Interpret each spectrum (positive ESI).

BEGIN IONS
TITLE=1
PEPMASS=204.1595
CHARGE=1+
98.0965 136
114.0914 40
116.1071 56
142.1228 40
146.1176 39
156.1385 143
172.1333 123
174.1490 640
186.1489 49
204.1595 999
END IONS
The ion is C10H22NO3+. Elutes at 1.1 min.
Assigned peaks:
98.0965: C6H12N+ loss of C4H10O3
114.0914: C6H12NO+ loss of C4H10O2
116.1071: C6H14NO+ loss of C4H8O2
142.1228: C8H16NO+ loss of C2H6O2
146.1176: C7H16NO2+ loss of C3H6O
156.1385: C9H18NO+ loss of CH4O2
172.1333: C9H18NO2+ loss of CH4O
174.1490: C9H20NO2+ loss of CH2O
186.1489: C10H20NO2+ loss of H2O
204.1595: precursor

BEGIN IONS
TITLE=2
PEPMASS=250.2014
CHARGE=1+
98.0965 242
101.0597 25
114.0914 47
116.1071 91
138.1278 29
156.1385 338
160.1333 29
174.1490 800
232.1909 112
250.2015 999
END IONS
The ion is C12H28NO4+. Likely class: Organooxygen compounds. Elutes at 1.1 min.
Assigned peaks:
98.0965: C6H12N+ loss of C6H16O4
114.0914: C6H12NO+ loss of C6H16O3
116.1071: C6H14NO+ loss of C6H14O3
156.1385: C9H18NO+ loss of C3H10O3
174.1490: C9H20NO2+ loss of C3H8O2
232.1909: C12H26NO3+ loss of H2O
250.2015: precursor

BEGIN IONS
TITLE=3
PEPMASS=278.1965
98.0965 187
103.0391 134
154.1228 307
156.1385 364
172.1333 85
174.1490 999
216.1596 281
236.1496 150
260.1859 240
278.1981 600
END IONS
Not annotated. Elutes at 1.1 min.

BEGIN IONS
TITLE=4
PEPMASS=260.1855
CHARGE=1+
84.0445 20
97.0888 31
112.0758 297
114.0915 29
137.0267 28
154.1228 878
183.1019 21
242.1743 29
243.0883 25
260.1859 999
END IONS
The ion is C13H26NO4+. Possibly an in-source product of scan 3. Elutes at 1.1 min.
Assigned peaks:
112.0758: C6H10NO+ loss of C7H16O3
154.1228: C9H16NO+ loss of C4H10O3
260.1859: precursor

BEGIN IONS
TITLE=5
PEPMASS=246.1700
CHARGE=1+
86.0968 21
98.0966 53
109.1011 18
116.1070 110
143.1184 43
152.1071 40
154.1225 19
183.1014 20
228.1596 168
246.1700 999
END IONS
The ion is C12H24NO4+. Elutes at 1.2 min.
Assigned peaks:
109.1011: C8H13+ loss of C4H11NO4
152.1071: C9H14NO+ loss of C3H10O3
154.1225: C9H16NO+ loss of C3H8O3
183.1014: C10H15O3+ loss of C2H9NO
228.1596: C12H22NO3+ loss of H2O
246.1700: precursor

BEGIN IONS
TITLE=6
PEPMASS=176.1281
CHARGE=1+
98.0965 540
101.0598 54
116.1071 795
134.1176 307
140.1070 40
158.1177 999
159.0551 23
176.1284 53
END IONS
C8H18NO3+; most likely C8H17NO3 as [M+H]+. No structure assigned. Elutes at 1.2 min.
Assigned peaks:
98.0965: C6H12N+ loss of C2H6O3
101.0598: C5H9O2+ loss of C3H9NO
116.1071: C6H14NO+ loss of C2H4O2
134.1176: C6H16NO2+ loss of C2H2O
140.1070: C8H14NO+ loss of 2 H2O
158.1177: C8H16NO2+ loss of H2O
176.1284: precursor
Possible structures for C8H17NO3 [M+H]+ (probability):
N,N-bis(2-hydroxypropyl)acetamide, CC(=O)N(CC(C)O)CC(C)O, p=0.12
not listed, p=0.88

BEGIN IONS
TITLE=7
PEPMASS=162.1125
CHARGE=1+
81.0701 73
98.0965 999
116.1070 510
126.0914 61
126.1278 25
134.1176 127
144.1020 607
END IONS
The ion is C7H16NO3+. Likely class: Carboxylic acids and derivatives. Elutes at 1.2 min.
Assigned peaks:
81.0701: C6H9+ loss of CH7NO3
98.0965: C6H12N+ loss of CH2O2 + H2O
116.1070: C6H14NO+ loss of CH2O2
126.0914: C7H12NO+ loss of 2 H2O
134.1176: C6H16NO2+ loss of CO
144.1020: C7H14NO2+ loss of H2O

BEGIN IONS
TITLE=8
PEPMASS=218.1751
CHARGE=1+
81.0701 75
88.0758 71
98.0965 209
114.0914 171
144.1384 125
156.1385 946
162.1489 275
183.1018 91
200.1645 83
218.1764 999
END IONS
The ion is C11H24NO3+. Elutes at 1.2 min.
Assigned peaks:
81.0701: C6H9+ loss of C5H15NO3
88.0758: C4H10NO+ loss of C7H14O2
98.0965: C6H12N+ loss of C5H12O3
114.0914: C6H12NO+ loss of C5H12O2
144.1384: C8H18NO+ loss of C3H6O2
156.1385: C9H18NO+ loss of C2H6O2
162.1489: C8H20NO2+ loss of C3H4O
200.1645: C11H22NO2+ loss of H2O
218.1764: precursor

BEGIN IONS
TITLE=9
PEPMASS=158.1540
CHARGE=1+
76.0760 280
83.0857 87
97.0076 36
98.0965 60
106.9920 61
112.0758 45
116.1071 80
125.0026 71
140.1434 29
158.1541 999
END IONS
C9H20NO+; most likely C9H19NO as [M+H]+. No structure assigned. Elutes at 1.2 min.
Assigned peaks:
76.0760: C3H10NO+ loss of C6H10
83.0857: C6H11+ loss of C3H9NO
98.0965: C6H12N+ loss of C3H8O
116.1071: C6H14NO+ loss of C3H6
140.1434: C9H18N+ loss of H2O
158.1541: precursor

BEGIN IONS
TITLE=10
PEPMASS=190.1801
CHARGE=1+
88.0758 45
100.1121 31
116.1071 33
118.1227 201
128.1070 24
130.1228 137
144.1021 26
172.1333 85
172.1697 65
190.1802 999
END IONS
C10H24NO2+; most likely C10H23NO2 as [M+H]+. No structure assigned. Elutes at 1.2 min.
Assigned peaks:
88.0758: C4H10NO+ loss of C6H14O
100.1121: C6H14N+ loss of C4H10O2
116.1071: C6H14NO+ loss of C4H10O
118.1227: C6H16NO+ loss of C4H8O
128.1070: C7H14NO+ loss of C3H10O
130.1228: C7H16NO+ loss of C3H8O
172.1697: C10H22NO+ loss of H2O
190.1802: precursor

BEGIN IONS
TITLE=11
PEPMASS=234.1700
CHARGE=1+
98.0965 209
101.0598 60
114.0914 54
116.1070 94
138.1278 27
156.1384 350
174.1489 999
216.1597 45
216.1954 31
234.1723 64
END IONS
C11H24NO4+; most likely C11H23NO4 as [M+H]+. No structure assigned. Likely class: Carboxylic acids and derivatives. Elutes at 1.2 min.
Assigned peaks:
98.0965: C6H12N+ loss of C5H12O4
101.0598: C5H9O2+ loss of C6H15NO2
114.0914: C6H12NO+ loss of C5H12O3
116.1070: C6H14NO+ loss of C5H10O3
156.1384: C9H18NO+ loss of C2H6O3
174.1489: C9H20NO2+ loss of C2H4O2
216.1597: C11H22NO3+ loss of H2O
234.1723: precursor
Possible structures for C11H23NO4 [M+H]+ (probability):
CC(=O)OC(C)CN(CC(C)O)CC(C)O (in silico), p=0.12
not listed, p=0.88

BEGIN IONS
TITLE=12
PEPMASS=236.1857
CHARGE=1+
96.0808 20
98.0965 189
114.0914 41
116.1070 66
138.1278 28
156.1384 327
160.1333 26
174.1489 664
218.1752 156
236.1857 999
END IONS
C11H26NO4+; most likely C11H25NO4 as [M+H]+. No structure assigned. Elutes at 1.2 min.
Assigned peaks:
98.0965: C6H12N+ loss of C5H14O4
114.0914: C6H12NO+ loss of C5H14O3
116.1070: C6H14NO+ loss of C5H12O3
138.1278: C9H16N+ loss of C2H10O4
156.1384: C9H18NO+ loss of C2H8O3
174.1489: C9H20NO2+ loss of C2H6O2
218.1752: C11H24NO3+ loss of H2O
236.1857: precursor
Possible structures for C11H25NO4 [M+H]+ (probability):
CC(O)CN(CC(C)O)CC(C)OCCO, p=0.38
not listed, p=0.62

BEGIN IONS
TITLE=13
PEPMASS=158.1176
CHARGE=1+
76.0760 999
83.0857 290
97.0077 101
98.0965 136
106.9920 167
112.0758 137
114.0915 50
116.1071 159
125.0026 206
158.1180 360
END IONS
The ion is C8H16NO2+. Elutes at 1.3 min.
Assigned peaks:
76.0760: C3H10NO+ loss of C5H6O
83.0857: C6H11+ loss of C2H5NO2
98.0965: C6H12N+ loss of C2H4O2
112.0758: C6H10NO+ loss of C2H6O
114.0915: C6H12NO+ loss of C2H4O
116.1071: C6H14NO+ loss of C2H2O
158.1180: precursor

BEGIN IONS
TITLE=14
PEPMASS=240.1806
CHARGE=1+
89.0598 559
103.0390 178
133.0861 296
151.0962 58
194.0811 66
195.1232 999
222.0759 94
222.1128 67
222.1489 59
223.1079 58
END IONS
C10H26NO5+; most likely C10H22O5 as [M+NH4]+. No structure assigned. Elutes at 1.3 min.
Assigned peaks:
89.0598: C4H9O2+ loss of C6H17NO3
103.0390: C4H7O3+ loss of C6H19NO2
151.0962: C6H15O4+ loss of C4H11NO
195.1232: C8H19O5+ loss of C2H7N
Possible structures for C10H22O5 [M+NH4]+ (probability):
3,6,9,12-Tetraoxatetradecan-1-ol, CCOCCOCCOCCOCCO, p=0.43
not listed, p=0.57

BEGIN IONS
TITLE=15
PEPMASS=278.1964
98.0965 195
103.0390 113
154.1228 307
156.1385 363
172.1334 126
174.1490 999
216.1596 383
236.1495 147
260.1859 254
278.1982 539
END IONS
No confident match or formula. Elutes at 1.3 min.

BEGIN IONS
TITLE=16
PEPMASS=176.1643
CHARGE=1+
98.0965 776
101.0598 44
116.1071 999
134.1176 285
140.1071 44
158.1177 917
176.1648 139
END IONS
C9H22NO2+; most likely C9H21NO2 as [M+H]+. No structure assigned. Elutes at 1.4 min.
Assigned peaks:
98.0965: C6H12N+ loss of C3H10O2
116.1071: C6H14NO+ loss of C3H8O
134.1176: C6H16NO2+ loss of C3H6
176.1648: precursor

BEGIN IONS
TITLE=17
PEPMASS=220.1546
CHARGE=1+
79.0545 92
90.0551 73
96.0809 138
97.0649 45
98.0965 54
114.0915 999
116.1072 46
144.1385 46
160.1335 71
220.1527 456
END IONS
The ion is C10H22NO4+. Elutes at 1.4 min.
Assigned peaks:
79.0545: C6H7+ loss of C4H15NO4
90.0551: C3H8NO2+ loss of C7H14O2
96.0809: C6H10N+ loss of C4H12O4
97.0649: C6H9O+ loss of C4H13NO3
98.0965: C6H12N+ loss of C4H10O4
114.0915: C6H12NO+ loss of C4H10O3
116.1072: C6H14NO+ loss of C4H8O3
144.1385: C8H18NO+ loss of C2H4O3
160.1335: C8H18NO2+ loss of C2H4O2
220.1527: precursor

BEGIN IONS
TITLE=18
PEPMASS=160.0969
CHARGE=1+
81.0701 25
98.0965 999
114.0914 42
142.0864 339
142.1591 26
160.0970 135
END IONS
C7H14NO3+; most likely C7H13NO3 as [M+H]+. No structure assigned. Elutes at 1.4 min.
Assigned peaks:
98.0965: C6H12N+ loss of CH2O3
114.0914: C6H12NO+ loss of CH2O2
142.0864: C7H12NO2+ loss of H2O
160.0970: precursor
Possible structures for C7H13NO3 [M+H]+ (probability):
7-amino-3-oxoheptanoic acid, NCCCCC(=O)CC(=O)O, p=0.10
not listed, p=0.90

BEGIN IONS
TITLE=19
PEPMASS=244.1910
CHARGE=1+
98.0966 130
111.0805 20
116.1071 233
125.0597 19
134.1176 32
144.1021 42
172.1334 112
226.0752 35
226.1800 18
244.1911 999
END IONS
The ion is C13H26NO3+. Elutes at 1.4 min.
Assigned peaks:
98.0966: C6H12N+ loss of C7H14O3
111.0805: C7H11O+ loss of C6H15NO2
116.1071: C6H14NO+ loss of C7H12O2
125.0597: C7H9O2+ loss of C6H17NO
134.1176: C6H16NO2+ loss of C7H10O
144.1021: C7H14NO2+ loss of C6H12O
172.1334: C9H18NO2+ loss of C4H8O
226.1800: C13H24NO2+ loss of H2O
244.1911: precursor

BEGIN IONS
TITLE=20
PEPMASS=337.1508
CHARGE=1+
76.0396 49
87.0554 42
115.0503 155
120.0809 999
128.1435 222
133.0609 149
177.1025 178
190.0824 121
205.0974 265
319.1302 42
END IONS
C15H21N4O5+; most likely C15H20N4O5 as [M+H]+. No structure assigned. Likely class: Polypeptides. Elutes at 1.5 min.
Assigned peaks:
76.0396: C2H6NO2+
87.0554: C3H7N2O+
115.0503: C4H7N2O2+
120.0809: C8H10N+
133.0609: C4H9N2O3+
177.1025: C10H13N2O+ loss of C5H8N2O4
190.0824: C6H12N3O4+ loss of C9H9NO
205.0974: C11H13N2O2+ loss of C4H8N2O3
Possible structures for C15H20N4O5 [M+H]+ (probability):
NC(Cc1ccccc1)C(=O)NCC(=O)NCC(=O)NCC(=O)O (in silico), p=0.21
not listed, p=0.79

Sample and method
Source given for the study: environmental samples
Instrument: Q Exactive
Study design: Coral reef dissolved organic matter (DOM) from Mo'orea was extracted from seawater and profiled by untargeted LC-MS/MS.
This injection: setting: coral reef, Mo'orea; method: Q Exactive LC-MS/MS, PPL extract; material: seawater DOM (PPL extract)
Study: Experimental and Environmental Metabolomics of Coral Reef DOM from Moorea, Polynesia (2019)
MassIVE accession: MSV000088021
